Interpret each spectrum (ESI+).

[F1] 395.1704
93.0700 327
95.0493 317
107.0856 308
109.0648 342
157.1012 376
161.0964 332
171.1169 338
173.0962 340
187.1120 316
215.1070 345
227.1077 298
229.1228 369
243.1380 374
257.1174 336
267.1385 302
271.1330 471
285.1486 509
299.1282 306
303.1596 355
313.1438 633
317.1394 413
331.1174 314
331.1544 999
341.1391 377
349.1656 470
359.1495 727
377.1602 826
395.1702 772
Ion C20H27O8+, likely [M+H]+ of C20H26O8; structure open. Class: Prenol lipids. Estimated probability 0.94. It comes off at 5.3 min.
Assigned peaks: m/z 395.1702 precursor | m/z 377.1602 C20H25O7+ (H2O lost) | m/z 359.1495 C20H23O6+ (2 H2O lost) | m/z 349.1656 C19H25O6+ (CH2O2 lost) | m/z 341.1391 C20H21O5+ (3 H2O lost) | m/z 331.1544 C19H23O5+ (CH2O2 + H2O lost) | m/z 331.1174 C18H19O6+ (C2H8O2 lost) | m/z 317.1394 C18H21O5+ (C2H6O3 lost) | m/z 313.1438 C19H21O4+ (CH6O4 lost) | m/z 303.1596 C18H23O4+ (C2H4O4 lost) | m/z 299.1282 C18H19O4+ (C2H8O4 lost) | m/z 285.1486 C18H21O3+ | m/z 271.1330 C17H19O3+ | m/z 267.1385 C18H19O2+ | m/z 257.1174 C16H17O3+ | m/z 243.1380 C16H19O2+ | m/z 229.1228 C15H17O2+ | m/z 227.1077 C15H15O2+ | m/z 215.1070 C14H15O2+ | m/z 187.1120 C13H15O+ | m/z 173.0962 C12H13O+ | m/z 171.1169 C13H15+ | m/z 161.0964 C11H13O+ | m/z 157.1012 C12H13+ | m/z 109.0648 C7H9O+ | m/z 107.0856 C8H11+ | m/z 95.0493 C6H7O+ | m/z 93.0700 C7H9+

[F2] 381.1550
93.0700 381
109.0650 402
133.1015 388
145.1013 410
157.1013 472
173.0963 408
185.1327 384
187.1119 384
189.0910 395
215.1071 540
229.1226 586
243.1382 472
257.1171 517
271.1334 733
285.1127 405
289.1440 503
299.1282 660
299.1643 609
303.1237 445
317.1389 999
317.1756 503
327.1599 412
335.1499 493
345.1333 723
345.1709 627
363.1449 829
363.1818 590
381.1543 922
Ion C19H25O8+, likely [M+H]+ of C19H24O8; structure open. Estimated probability 0.95. It comes off at 5.3 min.
Assigned peaks: m/z 381.1543 precursor | m/z 363.1449 C19H23O7+ (H2O lost) | m/z 345.1333 C19H21O6+ (2 H2O lost) | m/z 335.1499 C18H23O6+ (CH2O2 lost) | m/z 317.1389 C18H21O5+ (CH2O2 + H2O lost) | m/z 303.1237 C17H19O5+ (C2H6O3 lost) | m/z 299.1282 C18H19O4+ (CH6O4 lost) | m/z 289.1440 C17H21O4+ (C2H4O4 lost) | m/z 285.1127 C17H17O4+ (C2H8O4 lost) | m/z 271.1334 C17H19O3+ | m/z 257.1171 C16H17O3+ | m/z 243.1382 C16H19O2+ | m/z 229.1226 C15H17O2+ | m/z 215.1071 C14H15O2+ | m/z 189.0910 C12H13O2+ | m/z 187.1119 C13H15O+ | m/z 185.1327 C14H17+ | m/z 173.0963 C12H13O+ | m/z 157.1013 C12H13+ | m/z 109.0650 C7H9O+ | m/z 93.0700 C7H9+

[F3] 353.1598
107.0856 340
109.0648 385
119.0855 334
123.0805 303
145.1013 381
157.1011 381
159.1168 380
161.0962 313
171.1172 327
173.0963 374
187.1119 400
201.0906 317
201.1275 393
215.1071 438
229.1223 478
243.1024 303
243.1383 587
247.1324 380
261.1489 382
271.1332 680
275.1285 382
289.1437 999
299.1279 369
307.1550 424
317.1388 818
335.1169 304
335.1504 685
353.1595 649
Ion C18H25O7+, likely [M+H]+ of C18H24O7; structure open. Estimated probability 0.92. It comes off at 5.3 min.
Assigned peaks: m/z 353.1595 precursor | m/z 317.1388 C18H21O5+ (2 H2O lost) | m/z 307.1550 C17H23O5+ (CH2O2 lost) | m/z 299.1279 C18H19O4+ (3 H2O lost) | m/z 289.1437 C17H21O4+ (CH2O2 + H2O lost) | m/z 275.1285 C16H19O4+ (C2H6O3 lost) | m/z 271.1332 C17H19O3+ (CH6O4 lost) | m/z 261.1489 C16H21O3+ (C2H4O4 lost) | m/z 247.1324 C15H19O3+ | m/z 243.1383 C16H19O2+ | m/z 243.1024 C15H15O3+ | m/z 229.1223 C15H17O2+ | m/z 215.1071 C14H15O2+ | m/z 201.1275 C14H17O+ | m/z 201.0906 C13H13O2+ | m/z 187.1119 C13H15O+ | m/z 173.0963 C12H13O+ | m/z 171.1172 C13H15+ | m/z 161.0962 C11H13O+ | m/z 157.1011 C12H13+ | m/z 123.0805 C8H11O+ | m/z 119.0855 C9H11+ | m/z 109.0648 C7H9O+ | m/z 107.0856 C8H11+

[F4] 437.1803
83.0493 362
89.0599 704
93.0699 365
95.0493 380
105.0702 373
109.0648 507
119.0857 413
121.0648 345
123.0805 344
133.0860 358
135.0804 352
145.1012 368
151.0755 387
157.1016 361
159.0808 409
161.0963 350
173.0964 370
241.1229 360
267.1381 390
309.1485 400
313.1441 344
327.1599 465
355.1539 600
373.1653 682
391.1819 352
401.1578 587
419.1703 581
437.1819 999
Ion C22H29O9+, likely [M+H]+ of C22H28O9; structure open. Class: Prenol lipids. Estimated probability 0.83. It comes off at 5.4 min.
Assigned peaks: m/z 437.1819 precursor | m/z 419.1703 C22H27O8+ (H2O lost) | m/z 373.1653 C21H25O6+ (CH2O2 + H2O lost) | m/z 355.1539 C21H23O5+ (CH6O4 lost) | m/z 327.1599 C20H23O4+ | m/z 313.1441 C19H21O4+ | m/z 309.1485 C20H21O3+ | m/z 267.1381 C18H19O2+ | m/z 241.1229 C16H17O2+ | m/z 173.0964 C12H13O+ | m/z 161.0963 C11H13O+ | m/z 159.0808 C11H11O+ | m/z 157.1016 C12H13+ | m/z 151.0755 C9H11O2+ | m/z 123.0805 C8H11O+ | m/z 121.0648 C8H9O+ | m/z 119.0857 C9H11+ | m/z 109.0648 C7H9O+ | m/z 105.0702 C8H9+ | m/z 95.0493 C6H7O+ | m/z 93.0699 C7H9+ | m/z 89.0599 C4H9O2+ | m/z 83.0493 C5H7O+

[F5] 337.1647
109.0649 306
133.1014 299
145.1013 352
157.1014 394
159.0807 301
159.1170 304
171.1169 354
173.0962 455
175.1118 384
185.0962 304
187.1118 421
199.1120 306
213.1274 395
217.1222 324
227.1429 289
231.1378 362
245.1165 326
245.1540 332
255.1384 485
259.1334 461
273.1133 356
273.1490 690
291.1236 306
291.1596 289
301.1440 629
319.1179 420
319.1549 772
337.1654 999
Composition C18H25O6+; not identified further. Estimated probability 1.00. It comes off at 5.4 min.
Assigned peaks: m/z 337.1654 precursor | m/z 319.1549 C18H23O5+ (H2O lost) | m/z 301.1440 C18H21O4+ (2 H2O lost) | m/z 291.1596 C17H23O4+ (CH2O2 lost) | m/z 291.1236 C16H19O5+ (C2H6O lost) | m/z 273.1490 C17H21O3+ (CH2O2 + H2O lost) | m/z 273.1133 C16H17O4+ (C2H8O2 lost) | m/z 259.1334 C16H19O3+ (C2H6O3 lost) | m/z 255.1384 C17H19O2+ (CH6O4 lost) | m/z 245.1540 C16H21O2+ (C2H4O4 lost) | m/z 245.1165 C15H17O3+ (C3H8O3 lost) | m/z 231.1378 C15H19O2+ | m/z 227.1429 C16H19O+ | m/z 217.1222 C14H17O2+ | m/z 213.1274 C15H17O+ | m/z 199.1120 C14H15O+ | m/z 187.1118 C13H15O+ | m/z 185.0962 C13H13O+ | m/z 175.1118 C12H15O+ | m/z 173.0962 C12H13O+ | m/z 171.1169 C13H15+ | m/z 159.0807 C11H11O+ | m/z 157.1014 C12H13+ | m/z 109.0649 C7H9O+

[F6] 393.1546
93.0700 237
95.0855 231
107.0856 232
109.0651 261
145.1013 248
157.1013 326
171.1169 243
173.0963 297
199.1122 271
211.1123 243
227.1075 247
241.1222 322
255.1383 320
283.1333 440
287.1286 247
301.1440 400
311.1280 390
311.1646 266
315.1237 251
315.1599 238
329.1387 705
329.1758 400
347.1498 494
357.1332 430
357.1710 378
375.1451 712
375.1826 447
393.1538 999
Ion C20H25O8+, likely [M+H]+ of C20H24O8; structure open. Estimated probability 0.89. It comes off at 5.4 min.
Assigned peaks: m/z 393.1538 precursor | m/z 375.1451 C20H23O7+ (H2O lost) | m/z 357.1332 C20H21O6+ (2 H2O lost) | m/z 347.1498 C19H23O6+ (CH2O2 lost) | m/z 329.1387 C19H21O5+ (CH2O2 + H2O lost) | m/z 315.1599 C19H23O4+ (CH2O4 lost) | m/z 315.1237 C18H19O5+ (C2H6O3 lost) | m/z 311.1280 C19H19O4+ (CH6O4 lost) | m/z 301.1440 C18H21O4+ (C2H4O4 lost) | m/z 287.1286 C17H19O4+ | m/z 283.1333 C18H19O3+ | m/z 255.1383 C17H19O2+ | m/z 241.1222 C16H17O2+ | m/z 227.1075 C15H15O2+ | m/z 211.1123 C15H15O+ | m/z 199.1122 C14H15O+ | m/z 173.0963 C12H13O+ | m/z 171.1169 C13H15+ | m/z 157.1013 C12H13+ | m/z 109.0651 C7H9O+ | m/z 107.0856 C8H11+ | m/z 95.0855 C7H11+ | m/z 93.0700 C7H9+

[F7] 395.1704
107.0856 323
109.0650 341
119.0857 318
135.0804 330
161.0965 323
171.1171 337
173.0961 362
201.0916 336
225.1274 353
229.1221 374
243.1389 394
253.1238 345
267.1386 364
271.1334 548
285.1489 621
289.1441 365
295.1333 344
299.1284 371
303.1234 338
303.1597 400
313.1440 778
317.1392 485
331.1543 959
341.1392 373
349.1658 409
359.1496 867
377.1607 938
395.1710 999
Ion C20H27O8+, likely [M+H]+ of C20H26O8; structure open. Class: Prenol lipids. Estimated probability 0.94. It comes off at 5.4 min.
Assigned peaks: m/z 395.1710 precursor | m/z 377.1607 C20H25O7+ (H2O lost) | m/z 359.1496 C20H23O6+ (2 H2O lost) | m/z 349.1658 C19H25O6+ (CH2O2 lost) | m/z 341.1392 C20H21O5+ (3 H2O lost) | m/z 331.1543 C19H23O5+ (CH2O2 + H2O lost) | m/z 317.1392 C18H21O5+ (C2H6O3 lost) | m/z 313.1440 C19H21O4+ (CH6O4 lost) | m/z 303.1597 C18H23O4+ (C2H4O4 lost) | m/z 303.1234 C17H19O5+ (C3H8O3 lost) | m/z 299.1284 C18H19O4+ (C2H8O4 lost) | m/z 295.1333 C19H19O3+ | m/z 289.1441 C17H21O4+ | m/z 285.1489 C18H21O3+ | m/z 271.1334 C17H19O3+ | m/z 267.1386 C18H19O2+ | m/z 243.1389 C16H19O2+ | m/z 229.1221 C15H17O2+ | m/z 225.1274 C16H17O+ | m/z 201.0916 C13H13O2+ | m/z 173.0961 C12H13O+ | m/z 171.1171 C13H15+ | m/z 161.0965 C11H13O+ | m/z 119.0857 C9H11+ | m/z 109.0650 C7H9O+ | m/z 107.0856 C8H11+

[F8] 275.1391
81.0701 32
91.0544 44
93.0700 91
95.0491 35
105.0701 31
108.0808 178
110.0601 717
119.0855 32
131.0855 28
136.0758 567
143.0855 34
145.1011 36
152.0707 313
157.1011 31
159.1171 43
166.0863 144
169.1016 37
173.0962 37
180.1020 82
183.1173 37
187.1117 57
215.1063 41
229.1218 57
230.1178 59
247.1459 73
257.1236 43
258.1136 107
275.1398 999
Composition C15H19N2O3+; not identified further. Estimated probability 0.94. It comes off at 5.4 min.
Assigned peaks: m/z 275.1398 precursor | m/z 258.1136 C15H16NO3+ (NH3 lost) | m/z 230.1178 C14H16NO2+ (CH3NO lost) | m/z 215.1063 C14H15O2+ (CH4N2O lost) | m/z 187.1117 C13H15O+ (C2H4N2O2 lost) | m/z 183.1173 C14H15+ (CH4N2O3 lost) | m/z 180.1020 C10H14NO2+ (C5H5NO lost) | m/z 173.0962 C12H13O+ | m/z 169.1016 C13H13+ | m/z 166.0863 C9H12NO2+ | m/z 157.1011 C12H13+ | m/z 152.0707 C8H10NO2+ | m/z 143.0855 C11H11+ | m/z 136.0758 C8H10NO+ | m/z 119.0855 C9H11+ | m/z 110.0601 C6H8NO+ | m/z 108.0808 C7H10N+ | m/z 105.0701 C8H9+ | m/z 95.0491 C6H7O+ | m/z 93.0700 C7H9+ | m/z 91.0544 C7H7+ | m/z 81.0701 C6H9+

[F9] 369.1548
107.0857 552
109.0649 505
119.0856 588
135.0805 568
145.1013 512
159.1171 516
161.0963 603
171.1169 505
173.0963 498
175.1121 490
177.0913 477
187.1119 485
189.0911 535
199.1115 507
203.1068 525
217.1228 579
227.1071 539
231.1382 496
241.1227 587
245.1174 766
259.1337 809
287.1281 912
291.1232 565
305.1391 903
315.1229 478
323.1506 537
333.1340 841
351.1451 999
Unknown. It comes off at 5.4 min.

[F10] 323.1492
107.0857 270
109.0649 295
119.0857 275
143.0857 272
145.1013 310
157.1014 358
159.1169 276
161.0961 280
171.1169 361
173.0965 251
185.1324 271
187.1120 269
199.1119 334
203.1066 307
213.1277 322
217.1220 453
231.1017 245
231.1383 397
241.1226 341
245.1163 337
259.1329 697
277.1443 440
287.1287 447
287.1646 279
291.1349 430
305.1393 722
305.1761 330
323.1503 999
Composition C17H23O6+; not identified further. Estimated probability 1.00. It comes off at 5.4 min.
Assigned peaks: m/z 323.1503 precursor | m/z 305.1393 C17H21O5+ (H2O lost) | m/z 287.1287 C17H19O4+ (2 H2O lost) | m/z 277.1443 C16H21O4+ (CH2O2 lost) | m/z 259.1329 C16H19O3+ (CH2O2 + H2O lost) | m/z 241.1226 C16H17O2+ (CH6O4 lost) | m/z 231.1383 C15H19O2+ (C2H4O4 lost) | m/z 231.1017 C14H15O3+ (C3H8O3 lost) | m/z 217.1220 C14H17O2+ | m/z 213.1277 C15H17O+ | m/z 203.1066 C13H15O2+ | m/z 199.1119 C14H15O+ | m/z 187.1120 C13H15O+ | m/z 185.1324 C14H17+ | m/z 173.0965 C12H13O+ | m/z 171.1169 C13H15+ | m/z 161.0961 C11H13O+ | m/z 157.1014 C12H13+ | m/z 143.0857 C11H11+ | m/z 119.0857 C9H11+ | m/z 109.0649 C7H9O+ | m/z 107.0857 C8H11+

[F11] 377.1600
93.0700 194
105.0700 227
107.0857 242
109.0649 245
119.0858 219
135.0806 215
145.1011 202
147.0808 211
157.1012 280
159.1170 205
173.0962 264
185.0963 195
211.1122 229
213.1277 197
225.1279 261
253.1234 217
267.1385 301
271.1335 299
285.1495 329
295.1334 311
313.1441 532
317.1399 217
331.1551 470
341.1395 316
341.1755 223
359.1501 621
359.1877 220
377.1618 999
Composition C20H25O7+; not identified further. Estimated probability 1.00. It comes off at 5.4 min.
Assigned peaks: m/z 377.1618 precursor | m/z 359.1501 C20H23O6+ (H2O lost) | m/z 341.1395 C20H21O5+ (2 H2O lost) | m/z 331.1551 C19H23O5+ (CH2O2 lost) | m/z 313.1441 C19H21O4+ (CH2O2 + H2O lost) | m/z 295.1334 C19H19O3+ (CH6O4 lost) | m/z 285.1495 C18H21O3+ (C2H4O4 lost) | m/z 271.1335 C17H19O3+ | m/z 267.1385 C18H19O2+ | m/z 253.1234 C17H17O2+ | m/z 225.1279 C16H17O+ | m/z 213.1277 C15H17O+ | m/z 211.1122 C15H15O+ | m/z 185.0963 C13H13O+ | m/z 173.0962 C12H13O+ | m/z 157.1012 C12H13+ | m/z 147.0808 C10H11O+ | m/z 119.0858 C9H11+ | m/z 109.0649 C7H9O+ | m/z 107.0857 C8H11+ | m/z 105.0700 C8H9+ | m/z 93.0700 C7H9+

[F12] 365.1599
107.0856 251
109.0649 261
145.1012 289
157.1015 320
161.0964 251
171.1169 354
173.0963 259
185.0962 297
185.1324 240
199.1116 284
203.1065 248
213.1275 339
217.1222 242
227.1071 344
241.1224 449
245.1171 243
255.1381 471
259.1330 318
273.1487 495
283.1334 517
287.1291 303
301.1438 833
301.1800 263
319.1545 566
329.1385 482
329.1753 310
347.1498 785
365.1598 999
Composition C19H25O7+; not identified further. Estimated probability 1.00. It comes off at 5.4 min.
Assigned peaks: m/z 365.1598 precursor | m/z 347.1498 C19H23O6+ (H2O lost) | m/z 329.1385 C19H21O5+ (2 H2O lost) | m/z 319.1545 C18H23O5+ (CH2O2 lost) | m/z 301.1438 C18H21O4+ (CH2O2 + H2O lost) | m/z 283.1334 C18H19O3+ (CH6O4 lost) | m/z 273.1487 C17H21O3+ (C2H4O4 lost) | m/z 259.1330 C16H19O3+ | m/z 255.1381 C17H19O2+ | m/z 245.1171 C15H17O3+ | m/z 241.1224 C16H17O2+ | m/z 227.1071 C15H15O2+ | m/z 217.1222 C14H17O2+ | m/z 213.1275 C15H17O+ | m/z 203.1065 C13H15O2+ | m/z 199.1116 C14H15O+ | m/z 185.1324 C14H17+ | m/z 185.0962 C13H13O+ | m/z 173.0963 C12H13O+ | m/z 171.1169 C13H15+ | m/z 161.0964 C11H13O+ | m/z 157.1015 C12H13+ | m/z 109.0649 C7H9O+ | m/z 107.0856 C8H11+

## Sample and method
Source given for the study: environmental samples
Acquired on: Q Exactive
Study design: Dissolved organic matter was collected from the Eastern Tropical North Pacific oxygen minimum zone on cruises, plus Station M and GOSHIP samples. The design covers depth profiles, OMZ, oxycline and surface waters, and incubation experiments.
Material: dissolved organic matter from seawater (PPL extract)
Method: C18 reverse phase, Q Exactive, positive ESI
Extract: solid phase extraction (PPL), methanol
Dataset: Lab ETNP 2017 and 2018
